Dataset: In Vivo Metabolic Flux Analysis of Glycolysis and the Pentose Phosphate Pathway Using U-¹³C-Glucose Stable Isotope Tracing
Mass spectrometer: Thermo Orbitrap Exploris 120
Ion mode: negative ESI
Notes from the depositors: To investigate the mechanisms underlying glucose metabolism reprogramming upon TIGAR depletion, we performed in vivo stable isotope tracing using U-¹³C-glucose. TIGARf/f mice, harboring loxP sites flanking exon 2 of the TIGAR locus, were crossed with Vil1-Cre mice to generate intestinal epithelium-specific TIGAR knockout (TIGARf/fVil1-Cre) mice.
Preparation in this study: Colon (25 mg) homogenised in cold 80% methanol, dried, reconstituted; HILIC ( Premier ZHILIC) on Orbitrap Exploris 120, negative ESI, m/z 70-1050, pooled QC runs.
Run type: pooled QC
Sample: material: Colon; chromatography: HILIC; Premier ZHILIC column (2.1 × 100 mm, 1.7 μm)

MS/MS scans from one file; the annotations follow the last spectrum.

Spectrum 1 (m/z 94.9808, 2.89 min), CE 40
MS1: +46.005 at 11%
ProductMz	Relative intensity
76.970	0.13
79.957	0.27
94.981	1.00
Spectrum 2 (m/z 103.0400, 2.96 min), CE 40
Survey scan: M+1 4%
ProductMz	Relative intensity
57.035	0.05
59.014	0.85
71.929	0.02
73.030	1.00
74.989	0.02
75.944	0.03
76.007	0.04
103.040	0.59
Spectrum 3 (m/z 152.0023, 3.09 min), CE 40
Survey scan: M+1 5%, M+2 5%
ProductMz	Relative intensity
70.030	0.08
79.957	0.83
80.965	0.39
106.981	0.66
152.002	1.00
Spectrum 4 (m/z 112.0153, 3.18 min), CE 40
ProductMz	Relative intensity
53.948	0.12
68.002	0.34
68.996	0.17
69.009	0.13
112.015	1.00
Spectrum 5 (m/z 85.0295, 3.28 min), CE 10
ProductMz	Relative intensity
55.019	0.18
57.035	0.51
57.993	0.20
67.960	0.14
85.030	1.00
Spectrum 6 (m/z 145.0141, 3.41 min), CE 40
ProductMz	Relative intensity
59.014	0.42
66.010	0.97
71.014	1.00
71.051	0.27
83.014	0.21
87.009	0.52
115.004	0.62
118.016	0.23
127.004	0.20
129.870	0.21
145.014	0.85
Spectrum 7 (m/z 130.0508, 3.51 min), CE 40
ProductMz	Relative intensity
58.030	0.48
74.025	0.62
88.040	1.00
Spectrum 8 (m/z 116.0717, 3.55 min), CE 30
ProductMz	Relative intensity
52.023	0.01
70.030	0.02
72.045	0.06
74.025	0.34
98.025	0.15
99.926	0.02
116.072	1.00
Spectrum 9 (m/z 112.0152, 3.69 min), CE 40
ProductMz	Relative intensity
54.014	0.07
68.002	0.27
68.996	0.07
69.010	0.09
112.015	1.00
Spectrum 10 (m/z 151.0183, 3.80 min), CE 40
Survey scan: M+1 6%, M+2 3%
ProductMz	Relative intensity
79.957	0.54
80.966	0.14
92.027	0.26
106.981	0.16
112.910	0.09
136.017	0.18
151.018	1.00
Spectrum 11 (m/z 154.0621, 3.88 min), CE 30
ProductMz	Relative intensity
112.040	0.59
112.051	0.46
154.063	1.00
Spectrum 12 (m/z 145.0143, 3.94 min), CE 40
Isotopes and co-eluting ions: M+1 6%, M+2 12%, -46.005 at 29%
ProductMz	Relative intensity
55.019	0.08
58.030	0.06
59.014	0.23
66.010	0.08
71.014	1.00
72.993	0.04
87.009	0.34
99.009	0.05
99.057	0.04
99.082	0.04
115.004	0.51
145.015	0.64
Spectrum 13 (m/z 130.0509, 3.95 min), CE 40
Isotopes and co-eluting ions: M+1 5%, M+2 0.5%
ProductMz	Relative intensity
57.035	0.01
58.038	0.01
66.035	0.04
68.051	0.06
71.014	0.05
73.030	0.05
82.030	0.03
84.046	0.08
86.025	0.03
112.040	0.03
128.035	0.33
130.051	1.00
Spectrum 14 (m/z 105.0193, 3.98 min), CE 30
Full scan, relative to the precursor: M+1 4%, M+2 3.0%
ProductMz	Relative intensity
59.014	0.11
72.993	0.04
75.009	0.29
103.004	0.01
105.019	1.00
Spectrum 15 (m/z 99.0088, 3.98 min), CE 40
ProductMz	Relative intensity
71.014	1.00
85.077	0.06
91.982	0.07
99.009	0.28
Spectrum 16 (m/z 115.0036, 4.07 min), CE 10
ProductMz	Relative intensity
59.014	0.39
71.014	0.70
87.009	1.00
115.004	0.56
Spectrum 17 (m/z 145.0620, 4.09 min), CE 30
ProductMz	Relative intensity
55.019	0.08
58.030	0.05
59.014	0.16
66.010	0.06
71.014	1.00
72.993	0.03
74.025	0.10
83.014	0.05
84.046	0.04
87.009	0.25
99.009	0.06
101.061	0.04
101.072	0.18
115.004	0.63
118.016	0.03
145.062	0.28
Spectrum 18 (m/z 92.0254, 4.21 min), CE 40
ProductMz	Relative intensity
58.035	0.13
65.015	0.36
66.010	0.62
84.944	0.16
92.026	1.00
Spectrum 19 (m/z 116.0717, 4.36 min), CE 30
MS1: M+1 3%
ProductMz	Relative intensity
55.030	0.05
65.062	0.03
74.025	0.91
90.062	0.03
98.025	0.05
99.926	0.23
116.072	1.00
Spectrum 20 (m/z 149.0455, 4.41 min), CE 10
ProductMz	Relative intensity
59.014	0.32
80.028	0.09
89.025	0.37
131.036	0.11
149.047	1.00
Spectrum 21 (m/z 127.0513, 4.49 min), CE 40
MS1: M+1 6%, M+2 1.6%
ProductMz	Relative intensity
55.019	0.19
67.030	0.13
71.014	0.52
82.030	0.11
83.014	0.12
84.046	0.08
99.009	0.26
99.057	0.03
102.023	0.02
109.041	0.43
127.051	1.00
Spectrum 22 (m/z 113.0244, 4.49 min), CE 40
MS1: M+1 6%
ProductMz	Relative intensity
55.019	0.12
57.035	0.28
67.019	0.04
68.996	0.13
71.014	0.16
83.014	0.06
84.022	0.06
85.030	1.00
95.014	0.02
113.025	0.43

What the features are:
1 (94.9808): CH3O3S-; most likely CH4O3S as [M-H]-. No structure assigned.
Chance of each structure for CH4O3S [M-H]-: Methanesulfonic acid, CS(=O)(=O)O 23% | O=[SH](O)=CO 3% | something else 74%
Peak formulas, by exact mass: m/z 76.970 CHO2S- (H2O lost) | m/z 94.981 CH3O3S- (precursor)
2 (103.0400): Composition C4H7O3-; not identified further.
Peak formulas, by exact mass: m/z 57.035 C3H5O- (CH2O2 lost) | m/z 59.014 C2H3O2- (C2H4O lost) | m/z 73.030 C3H5O2- (CH2O lost) | m/z 103.040 C4H7O3- (precursor)
3 (152.0023): C3H6NO4S-; most likely C3H7NO4S as [M-H]-. No structure assigned. Likely class: Organic sulfonic acids and derivatives.
Chance of each structure for C3H7NO4S [M-H]-: 2-formamidoethanesulfonic acid, O=CNCCS(=O)(=O)O (in silico) 19% | something else 81%
Peak formulas, by exact mass: m/z 70.030 C3H4NO- (H2O3S lost) | m/z 80.965 HO3S- (C3H5NO lost) | m/z 106.981 C2H3O3S- (CH3NO lost) | m/z 152.002 C3H6NO4S- (precursor)
4 (112.0153): C3H2N3O2-; most likely C3H3N3O2 as [M-H]-. No structure assigned.
Peak formulas, by exact mass: m/z 68.002 C2N2O-• | m/z 69.009 C2HN2O- (HNCO lost) | m/z 112.015 C3H2N3O2- (precursor)
5 (85.0295): C4H5O2-; most likely C4H6O2 as [M-H]-. No structure assigned.
Chance of each structure for C4H6O2 [M-H]-: Methacrylic acid, C=C(C)C(=O)O 32% | Crotonic acid, CC=CC(=O)O 14% | something else 54%
Peak formulas, by exact mass: m/z 55.019 C3H3O- (CH2O lost) | m/z 57.035 C3H5O- (CO lost) | m/z 85.030 C4H5O2- (precursor)
6 (145.0141): Composition C5H5O5-; not identified further.
Peak formulas, by exact mass: m/z 59.014 C2H3O2- (C3H2O3 lost) | m/z 71.014 C3H3O2- (C2H2O3 lost) | m/z 83.014 C4H3O2- (CH2O3 lost) | m/z 87.009 C3H3O3- (C2H2O2 lost) | m/z 115.004 C4H3O4- (CH2O lost) | m/z 127.004 C5H3O4- (H2O lost) | m/z 145.014 C5H5O5- (precursor)
7 (130.0508): Composition C5H8NO3-; not identified further. Likely class: Carboxylic acids and derivatives.
Peak formulas, by exact mass: m/z 58.030 C2H4NO- (C3H4O2 lost) | m/z 74.025 C2H4NO2- (C3H4O lost) | m/z 88.040 C3H6NO2- (C2H2O lost)
8 (116.0717): C5H10NO2-; most likely C5H11NO2 as [M-H]-. No structure assigned.
Peak formulas, by exact mass: m/z 70.030 C3H4NO- (C2H6O lost) | m/z 72.045 C3H6NO- (C2H4O lost) | m/z 74.025 C2H4NO2- (C3H6 lost) | m/z 116.072 C5H10NO2- (precursor)
9 (112.0152): C3H2N3O2-; most likely C3H3N3O2 as [M-H]-. No structure assigned.
Peak formulas, by exact mass: m/z 68.002 C2N2O-• | m/z 69.010 C2HN2O- (HNCO lost) | m/z 112.015 C3H2N3O2- (precursor)
10 (151.0183): C3H7N2O3S-; most likely C3H8N2O3S as [M-H]-. No structure assigned. Likely class: Organic sulfonic acids and derivatives.
Chance of each structure for C3H8N2O3S [M-H]-: N=CNCCS(=O)(=O)O (in silico) 10% | CN=NCCS(=O)(=O)O (in silico) 7% | something else 83%
Peak formulas, by exact mass: m/z 80.966 HO3S- (C3H6N2 lost) | m/z 106.981 C2H3O3S- (CH4N2 lost) | m/z 151.018 C3H7N2O3S- (precursor)
11 (154.0621): Composition C6H8N3O2-; not identified further.
Peak formulas, by exact mass: m/z 112.040 C5H6NO2- (CH2N2 lost) | m/z 112.051 C4H6N3O- (C2H2O lost) | m/z 154.063 C6H8N3O2- (precursor)
12 (145.0143): Composition C5H5O5-; not identified further.
Peak formulas, by exact mass: m/z 55.019 C3H3O- (C2H2O4 lost) | m/z 59.014 C2H3O2- (C3H2O3 lost) | m/z 71.014 C3H3O2- (C2H2O3 lost) | m/z 72.993 C2HO3- (C3H4O2 lost) | m/z 87.009 C3H3O3- (C2H2O2 lost) | m/z 99.009 C4H3O3- (CH2O2 lost) | m/z 115.004 C4H3O4- (CH2O lost) | m/z 145.015 C5H5O5- (precursor)
13 (130.0509): Neutral formula C5H9NO3 ([M-H]-); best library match 4-hydroxyproline, SMILES O=C(O)C1CC(O)CN1. Belongs to Carboxylic acids and derivatives.
Peak formulas, by exact mass: m/z 57.035 C3H5O- (C2H3NO2 lost) | m/z 66.035 C4H4N- (CH2O2 + H2O lost) | m/z 68.051 C4H6N- (CH2O3 lost) | m/z 71.014 C3H3O2- (C2H5NO lost) | m/z 73.030 C3H5O2- (C2H3NO lost) | m/z 82.030 C4H4NO- (CH4O2 lost) | m/z 84.046 C4H6NO- (CH2O2 lost) | m/z 86.025 C3H4NO2- (C2H4O lost) | m/z 112.040 C5H6NO2- (H2O lost) | m/z 130.051 C5H8NO3- (precursor)
14 (105.0193): Composition C3H5O4-; not identified further.
Peak formulas, by exact mass: m/z 59.014 C2H3O2- (CH2O2 lost) | m/z 72.993 C2HO3- (CH4O lost) | m/z 75.009 C2H3O3- (CH2O lost) | m/z 105.019 C3H5O4- (precursor)
15 (99.0088): C4H3O3-; most likely C4H4O3 as [M-H]-. No structure assigned.
Peak formulas, by exact mass: m/z 71.014 C3H3O2- (CO lost) | m/z 99.009 C4H3O3- (precursor)
16 (115.0036): C4H3O4-; most likely C4H4O4 as [M-H]-. No structure assigned.
Chance of each structure for C4H4O4 [M-H]-: 2-formyloxyprop-2-enoic acid, C=C(OC=O)C(=O)O 4% | 3,3-dihydroxyfuran-2-one, O=C1OC=CC1(O)O 4% | Formylpyruvate, O=CCC(=O)C(=O)O 4% | something else 88%
Peak formulas, by exact mass: m/z 59.014 C2H3O2- (C2O2 lost) | m/z 71.014 C3H3O2- (CO2 lost) | m/z 87.009 C3H3O3- (CO lost) | m/z 115.004 C4H3O4- (precursor)
17 (145.0620): C5H9N2O3-; most likely C5H10N2O3 as [M-H]-. No structure assigned. Likely class: Carboxylic acids and derivatives.
Chance of each structure for C5H10N2O3 [M-H]-: Ala-gly, CC(N)C(=O)NCC(=O)O 29% | Glutamine, NC(=O)CCC(N)C(=O)O 8% | something else 63%
Peak formulas, by exact mass: m/z 55.019 C3H3O- (C2H6N2O2 lost) | m/z 58.030 C2H4NO- (C3H5NO2 lost) | m/z 59.014 C2H3O2- (C3H6N2O lost) | m/z 71.014 C3H3O2- (C2H6N2O lost) | m/z 74.025 C2H4NO2- (C3H5NO lost) | m/z 83.014 C4H3O2- (CH6N2O lost) | m/z 84.046 C4H6NO- (CH3NO2 lost) | m/z 87.009 C3H3O3- (C2H6N2 lost) | m/z 99.009 C4H3O3- (CH6N2 lost) | m/z 101.072 C4H9N2O- (CO2 lost) | m/z 145.062 C5H9N2O3- (precursor)
18 (92.0254): C4H2N3-; most likely C4H3N3 as [M-H]-. No structure assigned.
Peak formulas, by exact mass: m/z 65.015 C3HN2- (HCN lost) | m/z 92.026 C4H2N3- (precursor)
19 (116.0717): C5H10NO2-; most likely C5H11NO2 as [M-H]-. No structure assigned. Likely class: Carboxylic acids and derivatives.
Chance of each structure for C5H11NO2 [M-H]-: 2-(propan-2-ylamino)acetic acid, CC(C)NCC(=O)O 13% | 2-(propylamino)acetic acid, CCCNCC(=O)O 7% | something else 80%
Peak formulas, by exact mass: m/z 74.025 C2H4NO2- (C3H6 lost) | m/z 116.072 C5H10NO2- (precursor)
20 (149.0455): Composition C5H9O5-; not identified further.
Peak formulas, by exact mass: m/z 59.014 C2H3O2- (C3H6O3 lost) | m/z 89.025 C3H5O3- (C2H4O2 lost) | m/z 131.036 C5H7O4- (H2O lost) | m/z 149.047 C5H9O5- (precursor)
21 (127.0513): Composition C5H7N2O2-; not identified further.
Peak formulas, by exact mass: m/z 55.019 C3H3O- (C2H4N2O lost) | m/z 67.030 C3H3N2- (C2H4O2 lost) | m/z 71.014 C3H3O2- (C2H4N2 lost) | m/z 82.030 C4H4NO- (CH3NO lost) | m/z 83.014 C4H3O2- (CH4N2 lost) | m/z 84.046 C4H6NO- (HNCO lost) | m/z 99.057 C4H7N2O- (CO lost) | m/z 109.041 C5H5N2O- (H2O lost) | m/z 127.051 C5H7N2O2- (precursor)
22 (113.0244): C5H5O3-; most likely C5H6O3 as [M-H]-. No structure assigned.
Chance of each structure for C5H6O3 [M-H]-: CC1=C(O)C(=O)CO1 37% | 2-hydroxypent-2-enedial, O=CCC=C(O)C=O 12% | 2-hydroxy-5-methylfuran-3-one, CC1=CC(=O)C(O)O1 4% | something else 47%
Peak formulas, by exact mass: m/z 55.019 C3H3O- (C2H2O2 lost) | m/z 57.035 C3H5O- (C2O2 lost) | m/z 71.014 C3H3O2- (C2H2O lost) | m/z 83.014 C4H3O2- (CH2O lost) | m/z 85.030 C4H5O2- (CO lost) | m/z 113.025 C5H5O3- (precursor)
